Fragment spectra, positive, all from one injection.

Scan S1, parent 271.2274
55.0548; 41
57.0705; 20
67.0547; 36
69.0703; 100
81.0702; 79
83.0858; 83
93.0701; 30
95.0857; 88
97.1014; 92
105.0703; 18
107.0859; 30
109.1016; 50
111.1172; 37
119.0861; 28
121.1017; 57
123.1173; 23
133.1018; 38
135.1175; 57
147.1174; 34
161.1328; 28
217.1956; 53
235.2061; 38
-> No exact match. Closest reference: FA 16:1 ([M+H]+ 255.2319), shifted by +15.9949 (+O). Ion C16H31O3+, neutral C16H30O3. Likely change: an extra oxygen (hydroxylated or oxidized form). The formula is firmer than the structure. RT = 232 s.
Peak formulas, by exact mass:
m/z 235.2061 C16H27O+ (loss of 2 H2O)
m/z 135.1175 C10H15+ (loss of C6H16O3)
m/z 123.1173 C9H15+ (loss of C7H16O3)
m/z 121.1017 C9H13+ (loss of C7H18O3)
m/z 111.1172 C8H15+ (loss of C8H16O3)
m/z 109.1016 C8H13+ (loss of C8H18O3)
m/z 107.0859 C8H11+ (loss of C8H20O3)
m/z 97.1014 C7H13+ (loss of C9H18O3)
m/z 95.0857 C7H11+ (loss of C9H20O3)
m/z 93.0701 C7H9+ (loss of C9H22O3)
m/z 83.0858 C6H11+ (loss of C10H20O3)
m/z 81.0702 C6H9+ (loss of C10H22O3)
m/z 69.0703 C5H9+
m/z 67.0547 C5H7+
m/z 57.0705 C4H9+
m/z 55.0548 C4H7+

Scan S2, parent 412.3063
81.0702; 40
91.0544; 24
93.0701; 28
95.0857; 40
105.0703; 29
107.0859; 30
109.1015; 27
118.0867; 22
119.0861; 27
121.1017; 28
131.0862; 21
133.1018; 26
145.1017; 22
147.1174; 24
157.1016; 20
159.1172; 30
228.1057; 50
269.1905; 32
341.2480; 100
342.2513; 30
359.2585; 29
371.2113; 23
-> Ion formula C23H42NO5+; adduct and structure open. Confidence 0.92. RT = 235 s.
Peak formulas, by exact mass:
m/z 359.2585 C23H35O3+ (loss of 2 H2O + NH3)
m/z 341.2480 C23H33O2+ (loss of H9NO3)
m/z 159.1172 C12H15+
m/z 157.1016 C12H13+
m/z 147.1174 C11H15+
m/z 145.1017 C11H13+
m/z 133.1018 C10H13+
m/z 131.0862 C10H11+
m/z 121.1017 C9H13+
m/z 119.0861 C9H11+
m/z 109.1015 C8H13+
m/z 107.0859 C8H11+
m/z 105.0703 C8H9+
m/z 95.0857 C7H11+
m/z 93.0701 C7H9+
m/z 91.0544 C7H7+
m/z 81.0702 C6H9+

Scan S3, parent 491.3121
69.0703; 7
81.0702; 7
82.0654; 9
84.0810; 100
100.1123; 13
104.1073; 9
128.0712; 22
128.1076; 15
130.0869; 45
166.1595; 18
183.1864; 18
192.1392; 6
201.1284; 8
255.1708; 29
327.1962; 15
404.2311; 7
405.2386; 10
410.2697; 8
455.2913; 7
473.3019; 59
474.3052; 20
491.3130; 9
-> Ion formula probably C27H43N2O6+. Confidence 0.77. RT = 237 s.
Peak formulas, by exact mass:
m/z 491.3130 precursor
m/z 473.3019 C27H41N2O5+ (loss of H2O)
m/z 455.2913 C27H39N2O4+ (loss of 2 H2O)
m/z 410.2697 C26H36NO3+ (loss of CH7NO3)
m/z 405.2386 C22H33N2O5+ (loss of C5H10O)
m/z 327.1962 C21H27O3+ (loss of C6H16N2O3)
m/z 255.1708 C13H23N2O3+
m/z 201.1284 C14H17O+
m/z 192.1392 C12H18NO+
m/z 183.1864 C11H23N2+
m/z 166.1595 C11H20N+
m/z 130.0869 C6H12NO2+
m/z 128.1076 C7H14NO+
m/z 128.0712 C6H10NO2+
m/z 104.1073 C5H14NO+
m/z 100.1123 C6H14N+
m/z 84.0810 C5H10N+
m/z 82.0654 C5H8N+
m/z 81.0702 C6H9+
m/z 69.0703 C5H9+

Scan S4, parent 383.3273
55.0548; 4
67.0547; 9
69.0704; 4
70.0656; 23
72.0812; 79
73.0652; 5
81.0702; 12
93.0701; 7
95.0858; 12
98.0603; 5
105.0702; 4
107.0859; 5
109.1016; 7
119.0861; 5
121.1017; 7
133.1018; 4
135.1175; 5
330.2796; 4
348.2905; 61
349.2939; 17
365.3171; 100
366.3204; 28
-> Likely formula C22H42N2O3 ([M+H]+, ion C22H43N2O3+). Confidence 0.97. RT = 237 s.
Peak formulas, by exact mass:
m/z 365.3171 C22H41N2O2+ (loss of H2O)
m/z 348.2905 C22H38NO2+ (loss of H2O + NH3)
m/z 135.1175 C10H15+
m/z 133.1018 C10H13+
m/z 121.1017 C9H13+
m/z 119.0861 C9H11+
m/z 109.1016 C8H13+
m/z 107.0859 C8H11+
m/z 98.0603 C5H8NO+
m/z 95.0858 C7H11+
m/z 93.0701 C7H9+
m/z 81.0702 C6H9+
m/z 73.0652 C4H9O+
m/z 72.0812 C4H10N+
m/z 70.0656 C4H8N+
m/z 69.0704 C5H9+
m/z 67.0547 C5H7+
m/z 55.0548 C4H7+

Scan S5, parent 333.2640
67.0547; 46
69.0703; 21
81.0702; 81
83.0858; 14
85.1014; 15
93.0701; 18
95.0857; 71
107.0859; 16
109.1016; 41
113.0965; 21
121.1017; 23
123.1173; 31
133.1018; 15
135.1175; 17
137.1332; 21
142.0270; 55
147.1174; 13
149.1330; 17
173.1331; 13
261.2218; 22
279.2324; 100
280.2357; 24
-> Likely formula C18H36O5 ([M+H]+, ion C18H37O5+). Confidence 0.98. RT = 238 s.
Chance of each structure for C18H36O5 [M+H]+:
CCCCCC(O)C(O)CC(O)CCCCCCCCC(=O)O (in silico) 5%
9,10,13-trihydroxystearic acid, CCCCCC(O)CCC(O)C(O)CCCCCCCC(=O)O 4%
9,12,13-trihydroxyoctadecanoic acid, CCCCCC(O)C(O)CCC(O)CCCCCCCC(=O)O (in silico) 3%
something else 88%
Peak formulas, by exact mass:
m/z 279.2324 C18H31O2+ (loss of 3 H2O)
m/z 261.2218 C18H29O+ (loss of H8O4)
m/z 173.1331 C13H17+ (loss of C5H20O5)
m/z 149.1330 C11H17+ (loss of C7H20O5)
m/z 147.1174 C11H15+ (loss of C7H22O5)
m/z 137.1332 C10H17+ (loss of C8H20O5)
m/z 135.1175 C10H15+ (loss of C8H22O5)
m/z 133.1018 C10H13+
m/z 123.1173 C9H15+
m/z 121.1017 C9H13+
m/z 113.0965 C7H13O+
m/z 109.1016 C8H13+
m/z 107.0859 C8H11+
m/z 95.0857 C7H11+
m/z 93.0701 C7H9+
m/z 85.1014 C6H13+
m/z 83.0858 C6H11+
m/z 81.0702 C6H9+
m/z 69.0703 C5H9+
m/z 67.0547 C5H7+

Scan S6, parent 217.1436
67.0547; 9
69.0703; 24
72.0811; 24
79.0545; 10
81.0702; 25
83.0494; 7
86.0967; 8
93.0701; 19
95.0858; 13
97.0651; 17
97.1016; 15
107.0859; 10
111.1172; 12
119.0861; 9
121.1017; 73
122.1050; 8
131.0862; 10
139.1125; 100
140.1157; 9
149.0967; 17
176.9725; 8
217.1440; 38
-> 10-Methoxy-10-oxodecanoic acid, C11H20O4, [M+H]+, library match (level 2). SMILES COC(=O)CCCCCCCCC(=O)O. RT = 239 s.
Peak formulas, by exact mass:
m/z 217.1440 precursor
m/z 149.0967 C10H13O+ (loss of CH8O3)
m/z 139.1125 C9H15O+ (loss of C2H6O3)
m/z 131.0862 C10H11+ (loss of CH10O4)
m/z 121.1017 C9H13+ (loss of C2H8O4)
m/z 119.0861 C9H11+ (loss of C2H10O4)
m/z 111.1172 C8H15+ (loss of C3H6O4)
m/z 107.0859 C8H11+ (loss of C3H10O4)
m/z 97.1016 C7H13+ (loss of C4H8O4)
m/z 97.0651 C6H9O+ (loss of C5H12O3)
m/z 95.0858 C7H11+ (loss of C4H10O4)
m/z 93.0701 C7H9+ (loss of C4H12O4)
m/z 83.0494 C5H7O+ (loss of C6H14O3)
m/z 81.0702 C6H9+ (loss of C5H12O4)
m/z 79.0545 C6H7+ (loss of C5H14O4)
m/z 69.0703 C5H9+ (loss of C6H12O4)
m/z 67.0547 C5H7+ (loss of C6H14O4)

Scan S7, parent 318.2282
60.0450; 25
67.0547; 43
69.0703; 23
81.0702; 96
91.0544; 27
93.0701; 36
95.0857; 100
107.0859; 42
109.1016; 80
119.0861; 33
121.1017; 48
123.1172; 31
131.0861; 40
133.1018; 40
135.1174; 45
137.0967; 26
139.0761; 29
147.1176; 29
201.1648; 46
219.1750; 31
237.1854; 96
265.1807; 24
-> Ion formula C16H32NO5+; adduct and structure open. Confidence 1.00. RT = 239 s.
Peak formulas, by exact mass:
m/z 265.1807 C16H25O3+ (loss of 2 H2O + NH3)
m/z 237.1854 C15H25O2+ (loss of CH7NO3)
m/z 219.1750 C15H23O+ (loss of CH9NO4)
m/z 201.1648 C15H21+ (loss of CH11NO5)
m/z 147.1176 C11H15+ (loss of C5H17NO5)
m/z 139.0761 C8H11O2+ (loss of C8H21NO3)
m/z 137.0967 C9H13O+ (loss of C7H19NO4)
m/z 135.1174 C10H15+ (loss of C6H17NO5)
m/z 133.1018 C10H13+ (loss of C6H19NO5)
m/z 131.0861 C10H11+ (loss of C6H21NO5)
m/z 123.1172 C9H15+ (loss of C7H17NO5)
m/z 121.1017 C9H13+ (loss of C7H19NO5)
m/z 119.0861 C9H11+ (loss of C7H21NO5)
m/z 109.1016 C8H13+
m/z 107.0859 C8H11+
m/z 95.0857 C7H11+
m/z 93.0701 C7H9+
m/z 91.0544 C7H7+
m/z 81.0702 C6H9+
m/z 69.0703 C5H9+
m/z 67.0547 C5H7+

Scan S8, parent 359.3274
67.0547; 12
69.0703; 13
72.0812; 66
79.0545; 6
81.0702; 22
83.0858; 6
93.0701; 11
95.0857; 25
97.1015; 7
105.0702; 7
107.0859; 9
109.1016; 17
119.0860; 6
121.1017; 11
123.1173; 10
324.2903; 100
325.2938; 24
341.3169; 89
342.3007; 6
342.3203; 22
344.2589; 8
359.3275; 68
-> Likely formula C20H42N2O3 ([M+H]+, ion C20H43N2O3+). Confidence 0.97. RT = 239 s.
Chance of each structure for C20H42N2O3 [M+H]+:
NCCCCNC(=O)CCCCCCCCC(O)CCCCCCO (in silico) 9%
NCCCCNC(=O)CCCCCCCC(O)CCCCCCCO (in silico) 7%
something else 84%
Peak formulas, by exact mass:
m/z 359.3275 precursor
m/z 342.3007 C20H40NO3+ (loss of NH3)
m/z 341.3169 C20H41N2O2+ (loss of H2O)
m/z 324.2903 C20H38NO2+ (loss of H2O + NH3)
m/z 123.1173 C9H15+
m/z 121.1017 C9H13+
m/z 119.0860 C9H11+
m/z 109.1016 C8H13+
m/z 107.0859 C8H11+
m/z 105.0702 C8H9+
m/z 97.1015 C7H13+
m/z 95.0857 C7H11+
m/z 93.0701 C7H9+
m/z 83.0858 C6H11+
m/z 81.0702 C6H9+
m/z 79.0545 C6H7+
m/z 72.0812 C4H10N+
m/z 69.0703 C5H9+
m/z 67.0547 C5H7+

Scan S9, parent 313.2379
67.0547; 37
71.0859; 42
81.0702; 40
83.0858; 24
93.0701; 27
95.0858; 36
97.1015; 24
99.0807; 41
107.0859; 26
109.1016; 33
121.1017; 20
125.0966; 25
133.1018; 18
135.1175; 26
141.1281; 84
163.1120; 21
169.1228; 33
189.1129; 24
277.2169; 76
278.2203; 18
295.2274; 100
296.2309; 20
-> Level 3: related to FA 18:2;O, with +O (+15.9949 Da). Ion C18H33O4+, neutral C18H32O4. Treat the relationship as a lead only. RT = 246 s.
Peak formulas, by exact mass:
m/z 295.2274 C18H31O3+ (loss of H2O)
m/z 277.2169 C18H29O2+ (loss of 2 H2O)
m/z 169.1228 C10H17O2+ (loss of C8H16O2)
m/z 163.1120 C11H15O+ (loss of C7H18O3)
m/z 135.1175 C10H15+ (loss of C8H18O4)
m/z 133.1018 C10H13+ (loss of C8H20O4)
m/z 125.0966 C8H13O+ (loss of C10H20O3)
m/z 121.1017 C9H13+ (loss of C9H20O4)
m/z 109.1016 C8H13+
m/z 107.0859 C8H11+
m/z 99.0807 C6H11O+
m/z 97.1015 C7H13+
m/z 95.0858 C7H11+
m/z 93.0701 C7H9+
m/z 83.0858 C6H11+
m/z 81.0702 C6H9+
m/z 71.0859 C5H11+
m/z 67.0547 C5H7+

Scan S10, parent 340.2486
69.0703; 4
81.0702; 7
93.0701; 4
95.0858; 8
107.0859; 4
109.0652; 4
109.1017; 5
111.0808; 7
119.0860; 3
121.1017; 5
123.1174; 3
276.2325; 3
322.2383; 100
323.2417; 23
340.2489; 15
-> Likely formula C19H33NO4 ([M+H]+, ion C19H34NO4+). Confidence 0.90. RT = 247 s.
Peak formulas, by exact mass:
m/z 340.2489 precursor
m/z 322.2383 C19H32NO3+ (loss of H2O)
m/z 121.1017 C9H13+
m/z 111.0808 C7H11O+
m/z 109.1017 C8H13+
m/z 109.0652 C7H9O+
m/z 107.0859 C8H11+
m/z 95.0858 C7H11+
m/z 81.0702 C6H9+
m/z 69.0703 C5H9+

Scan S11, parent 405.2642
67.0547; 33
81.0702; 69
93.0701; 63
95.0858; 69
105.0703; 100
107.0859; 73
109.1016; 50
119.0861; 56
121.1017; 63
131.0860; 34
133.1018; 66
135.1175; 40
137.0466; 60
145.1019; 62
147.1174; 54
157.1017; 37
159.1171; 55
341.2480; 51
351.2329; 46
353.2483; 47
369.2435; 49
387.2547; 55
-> Ion formula C24H37O5+; adduct and structure open. Confidence 1.00. RT = 248 s.
Peak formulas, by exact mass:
m/z 387.2547 C24H35O4+ (loss of H2O)
m/z 369.2435 C24H33O3+ (loss of 2 H2O)
m/z 351.2329 C24H31O2+ (loss of 3 H2O)
m/z 341.2480 C23H33O2+ (loss of CH2O2 + H2O)
m/z 159.1171 C12H15+
m/z 157.1017 C12H13+
m/z 147.1174 C11H15+
m/z 145.1019 C11H13+
m/z 135.1175 C10H15+
m/z 133.1018 C10H13+
m/z 131.0860 C10H11+
m/z 121.1017 C9H13+
m/z 119.0861 C9H11+
m/z 109.1016 C8H13+
m/z 107.0859 C8H11+
m/z 105.0703 C8H9+
m/z 95.0858 C7H11+
m/z 93.0701 C7H9+
m/z 81.0702 C6H9+
m/z 67.0547 C5H7+

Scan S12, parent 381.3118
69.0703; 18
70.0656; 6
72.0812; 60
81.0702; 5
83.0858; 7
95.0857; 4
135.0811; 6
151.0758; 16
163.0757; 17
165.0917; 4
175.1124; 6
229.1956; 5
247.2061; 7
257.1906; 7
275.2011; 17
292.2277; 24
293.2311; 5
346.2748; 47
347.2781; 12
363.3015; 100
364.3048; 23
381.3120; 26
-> Likely formula C22H40N2O3 ([M+H]+, ion C22H41N2O3+). Confidence 0.94. RT = 250 s.
Peak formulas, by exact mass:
m/z 381.3120 precursor
m/z 363.3015 C22H39N2O2+ (loss of H2O)
m/z 346.2748 C22H36NO2+ (loss of H2O + NH3)
m/z 292.2277 C18H30NO2+ (loss of C4H11NO)
m/z 247.2061 C17H27O+ (loss of C5H14N2O2)
m/z 175.1124 C12H15O+
m/z 165.0917 C10H13O2+
m/z 163.0757 C10H11O2+
m/z 151.0758 C9H11O2+
m/z 135.0811 C9H11O+
m/z 95.0857 C7H11+
m/z 83.0858 C6H11+
m/z 81.0702 C6H9+
m/z 72.0812 C4H10N+
m/z 70.0656 C4H8N+
m/z 69.0703 C5H9+

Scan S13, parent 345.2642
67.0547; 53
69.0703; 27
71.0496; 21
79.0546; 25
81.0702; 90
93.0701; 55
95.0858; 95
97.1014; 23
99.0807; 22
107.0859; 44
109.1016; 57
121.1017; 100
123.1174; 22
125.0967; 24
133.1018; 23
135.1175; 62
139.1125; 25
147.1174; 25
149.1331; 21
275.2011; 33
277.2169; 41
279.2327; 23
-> Likely formula C19H36O5 ([M+H]+, ion C19H37O5+). Class: Fatty Acyls. Confidence 0.98. RT = 250 s.
Peak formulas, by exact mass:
m/z 279.2327 C18H31O2+ (loss of CH6O3)
m/z 277.2169 C18H29O2+ (loss of CH8O3)
m/z 275.2011 C18H27O2+ (loss of CH10O3)
m/z 149.1331 C11H17+ (loss of C8H20O5)
m/z 147.1174 C11H15+ (loss of C8H22O5)
m/z 139.1125 C9H15O+
m/z 135.1175 C10H15+
m/z 133.1018 C10H13+
m/z 125.0967 C8H13O+
m/z 123.1174 C9H15+
m/z 121.1017 C9H13+
m/z 109.1016 C8H13+
m/z 107.0859 C8H11+
m/z 99.0807 C6H11O+
m/z 97.1014 C7H13+
m/z 95.0858 C7H11+
m/z 93.0701 C7H9+
m/z 81.0702 C6H9+
m/z 79.0546 C6H7+
m/z 71.0496 C4H7O+
m/z 69.0703 C5H9+
m/z 67.0547 C5H7+

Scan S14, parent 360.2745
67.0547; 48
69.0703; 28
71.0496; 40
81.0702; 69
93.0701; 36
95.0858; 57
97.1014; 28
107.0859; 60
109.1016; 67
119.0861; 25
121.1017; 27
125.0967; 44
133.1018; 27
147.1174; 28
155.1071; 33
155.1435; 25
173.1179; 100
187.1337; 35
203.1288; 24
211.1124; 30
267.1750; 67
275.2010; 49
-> Likely formula C19H34O5 ([M+NH4]+, ion C19H38NO5+). Confidence 0.95. RT = 251 s.
Peak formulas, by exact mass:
m/z 275.2010 C18H27O2+ (loss of CH11NO3)
m/z 203.1288 C10H19O4+ (loss of C9H19NO)
m/z 187.1337 C10H19O3+ (loss of C9H19NO2)
m/z 173.1179 C9H17O3+ (loss of C10H21NO2)
m/z 155.1435 C10H19O+
m/z 155.1071 C9H15O2+
m/z 147.1174 C11H15+
m/z 133.1018 C10H13+
m/z 125.0967 C8H13O+
m/z 121.1017 C9H13+
m/z 119.0861 C9H11+
m/z 109.1016 C8H13+
m/z 107.0859 C8H11+
m/z 97.1014 C7H13+
m/z 95.0858 C7H11+
m/z 93.0701 C7H9+
m/z 81.0702 C6H9+
m/z 71.0496 C4H7O+
m/z 69.0703 C5H9+
m/z 67.0547 C5H7+

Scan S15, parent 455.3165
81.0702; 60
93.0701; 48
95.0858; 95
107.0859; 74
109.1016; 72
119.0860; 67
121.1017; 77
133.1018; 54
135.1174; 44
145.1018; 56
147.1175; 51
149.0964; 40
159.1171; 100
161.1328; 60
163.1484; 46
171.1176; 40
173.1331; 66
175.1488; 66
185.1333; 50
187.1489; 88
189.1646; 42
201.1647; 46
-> Level 3: related to the [M+H-H2O]+ ion of enoxolone, CC1(C(=O)O)CCC2(C)CCC3(C)C(=CC(=O)C4C5(C)CCC(O)C(C)(C)C5CCC43C)C2C1, with +O -CH2 (+1.9793 Da). That gives C29H43O4+. The formula is firmer than the structure. RT = 252 s.
Peak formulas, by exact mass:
m/z 201.1647 C15H21+
m/z 189.1646 C14H21+
m/z 187.1489 C14H19+
m/z 185.1333 C14H17+
m/z 175.1488 C13H19+
m/z 173.1331 C13H17+
m/z 171.1176 C13H15+
m/z 163.1484 C12H19+
m/z 161.1328 C12H17+
m/z 159.1171 C12H15+
m/z 149.0964 C10H13O+
m/z 147.1175 C11H15+
m/z 145.1018 C11H13+
m/z 135.1174 C10H15+
m/z 133.1018 C10H13+
m/z 121.1017 C9H13+
m/z 119.0860 C9H11+
m/z 109.1016 C8H13+
m/z 107.0859 C8H11+
m/z 95.0858 C7H11+
m/z 93.0701 C7H9+
m/z 81.0702 C6H9+

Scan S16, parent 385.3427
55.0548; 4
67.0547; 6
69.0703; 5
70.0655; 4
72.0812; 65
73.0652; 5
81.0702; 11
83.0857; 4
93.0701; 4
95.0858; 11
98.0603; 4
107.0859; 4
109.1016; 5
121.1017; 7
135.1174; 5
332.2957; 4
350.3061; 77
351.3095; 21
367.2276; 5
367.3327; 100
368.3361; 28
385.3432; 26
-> Likely formula C22H44N2O3 ([M+H]+, ion C22H45N2O3+). Confidence 0.98. RT = 252 s.
Peak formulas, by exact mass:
m/z 385.3432 precursor
m/z 367.3327 C22H43N2O2+ (loss of H2O)
m/z 350.3061 C22H40NO2+ (loss of H2O + NH3)
m/z 332.2957 C22H38NO+ (loss of 2 H2O + NH3)
m/z 135.1174 C10H15+
m/z 121.1017 C9H13+
m/z 109.1016 C8H13+
m/z 98.0603 C5H8NO+
m/z 95.0858 C7H11+
m/z 93.0701 C7H9+
m/z 81.0702 C6H9+
m/z 73.0652 C4H9O+
m/z 72.0812 C4H10N+
m/z 70.0655 C4H8N+
m/z 69.0703 C5H9+
m/z 67.0547 C5H7+

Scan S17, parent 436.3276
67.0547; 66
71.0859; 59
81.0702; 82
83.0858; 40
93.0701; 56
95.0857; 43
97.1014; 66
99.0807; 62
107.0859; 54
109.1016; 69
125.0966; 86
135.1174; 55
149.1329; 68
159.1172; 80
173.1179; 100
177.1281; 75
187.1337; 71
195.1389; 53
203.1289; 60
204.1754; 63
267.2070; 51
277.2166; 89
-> Ion formula C22H46NO7+; adduct and structure open. Confidence 0.92. RT = 253 s.
Peak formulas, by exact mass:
m/z 204.1754 C14H22N+
m/z 203.1289 C10H19O4+
m/z 195.1389 C12H19O2+
m/z 187.1337 C10H19O3+
m/z 177.1281 C12H17O+
m/z 173.1179 C9H17O3+
m/z 159.1172 C12H15+
m/z 149.1329 C11H17+
m/z 135.1174 C10H15+
m/z 125.0966 C8H13O+
m/z 109.1016 C8H13+
m/z 107.0859 C8H11+
m/z 99.0807 C6H11O+
m/z 97.1014 C7H13+
m/z 95.0857 C7H11+
m/z 93.0701 C7H9+
m/z 83.0858 C6H11+
m/z 81.0702 C6H9+
m/z 71.0859 C5H11+
m/z 67.0547 C5H7+

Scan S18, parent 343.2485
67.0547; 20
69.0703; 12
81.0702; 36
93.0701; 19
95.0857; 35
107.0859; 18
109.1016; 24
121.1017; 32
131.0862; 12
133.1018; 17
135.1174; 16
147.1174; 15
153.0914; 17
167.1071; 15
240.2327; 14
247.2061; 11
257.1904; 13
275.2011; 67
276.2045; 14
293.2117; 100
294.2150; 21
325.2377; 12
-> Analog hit: methyl (2E,6E,10R)-10,11-dihydroxy-3,7,11-trimethyldodeca-2,6-dienoate | COC(=O)C=C(C)CCC=C(C)CCC(O)C(C)(C)O | [M+H]+ | delta +58.0419 | +C3H6O. Ion C19H35O5+, neutral C19H34O5. The scaffold is a hypothesis. RT = 254 s.
Peak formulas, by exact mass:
m/z 325.2377 C19H33O4+ (loss of H2O)
m/z 293.2117 C18H29O3+ (loss of CH6O2)
m/z 275.2011 C18H27O2+ (loss of CH8O3)
m/z 257.1904 C18H25O+ (loss of CH10O4)
m/z 247.2061 C17H27O+ (loss of C2H8O4)
m/z 167.1071 C10H15O2+ (loss of C9H20O3)
m/z 153.0914 C9H13O2+ (loss of C10H22O3)
m/z 147.1174 C11H15+ (loss of C8H20O5)
m/z 135.1174 C10H15+
m/z 133.1018 C10H13+
m/z 131.0862 C10H11+
m/z 121.1017 C9H13+
m/z 109.1016 C8H13+
m/z 107.0859 C8H11+
m/z 95.0857 C7H11+
m/z 93.0701 C7H9+
m/z 81.0702 C6H9+
m/z 69.0703 C5H9+
m/z 67.0547 C5H7+

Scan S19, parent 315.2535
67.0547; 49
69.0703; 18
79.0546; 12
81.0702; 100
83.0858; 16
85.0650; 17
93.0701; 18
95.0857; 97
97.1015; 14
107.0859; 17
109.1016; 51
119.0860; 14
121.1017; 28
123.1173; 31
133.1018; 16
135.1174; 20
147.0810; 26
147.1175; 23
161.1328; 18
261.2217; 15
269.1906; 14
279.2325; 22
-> Likely formula C18H34O4 ([M+H]+, ion C18H35O4+). Confidence 0.79. RT = 254 s.
Chance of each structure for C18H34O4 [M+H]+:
18-hydroxy-(9,10)-epoxy-octadecanoate, O=C(O)CCCCCCCC1OC1CCCCCCCCO 10%
something else 90%
Peak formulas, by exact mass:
m/z 279.2325 C18H31O2+ (loss of 2 H2O)
m/z 261.2217 C18H29O+ (loss of 3 H2O)
m/z 161.1328 C12H17+ (loss of C6H18O4)
m/z 147.1175 C11H15+ (loss of C7H20O4)
m/z 147.0810 C10H11O+ (loss of C8H24O3)
m/z 135.1174 C10H15+ (loss of C8H20O4)
m/z 133.1018 C10H13+ (loss of C8H22O4)
m/z 123.1173 C9H15+ (loss of C9H20O4)
m/z 121.1017 C9H13+ (loss of C9H22O4)
m/z 119.0860 C9H11+ (loss of C9H24O4)
m/z 109.1016 C8H13+
m/z 107.0859 C8H11+
m/z 97.1015 C7H13+
m/z 95.0857 C7H11+
m/z 93.0701 C7H9+
m/z 85.0650 C5H9O+
m/z 83.0858 C6H11+
m/z 81.0702 C6H9+
m/z 79.0546 C6H7+
m/z 69.0703 C5H9+
m/z 67.0547 C5H7+

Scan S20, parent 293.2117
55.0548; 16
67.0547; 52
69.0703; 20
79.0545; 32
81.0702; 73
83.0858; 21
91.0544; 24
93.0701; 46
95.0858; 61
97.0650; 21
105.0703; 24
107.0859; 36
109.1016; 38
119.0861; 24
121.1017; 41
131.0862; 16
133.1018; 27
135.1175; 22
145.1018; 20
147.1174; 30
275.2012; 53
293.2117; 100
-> Ion formula C18H29O3+; adduct and structure open. Confidence 1.00. RT = 255 s.
Peak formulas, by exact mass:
m/z 293.2117 precursor
m/z 275.2012 C18H27O2+ (loss of H2O)
m/z 147.1174 C11H15+ (loss of C7H14O3)
m/z 145.1018 C11H13+ (loss of C7H16O3)
m/z 135.1175 C10H15+ (loss of C8H14O3)
m/z 133.1018 C10H13+ (loss of C8H16O3)
m/z 131.0862 C10H11+ (loss of C8H18O3)
m/z 121.1017 C9H13+ (loss of C9H16O3)
m/z 119.0861 C9H11+ (loss of C9H18O3)
m/z 109.1016 C8H13+ (loss of C10H16O3)
m/z 107.0859 C8H11+ (loss of C10H18O3)
m/z 105.0703 C8H9+ (loss of C10H20O3)
m/z 97.0650 C6H9O+ (loss of C12H20O2)
m/z 95.0858 C7H11+ (loss of C11H18O3)
m/z 93.0701 C7H9+
m/z 91.0544 C7H7+
m/z 83.0858 C6H11+
m/z 81.0702 C6H9+
m/z 79.0545 C6H7+
m/z 69.0703 C5H9+
m/z 67.0547 C5H7+
m/z 55.0548 C4H7+

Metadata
Sample origin: Mus musculus
Mass spectrometer: Q-Exactive
Study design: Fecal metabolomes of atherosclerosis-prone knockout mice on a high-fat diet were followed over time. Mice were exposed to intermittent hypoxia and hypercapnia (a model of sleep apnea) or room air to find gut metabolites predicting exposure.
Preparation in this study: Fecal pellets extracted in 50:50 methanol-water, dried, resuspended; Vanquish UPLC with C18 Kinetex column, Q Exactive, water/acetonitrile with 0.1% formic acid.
Material: feces
Dataset: assorted dataset
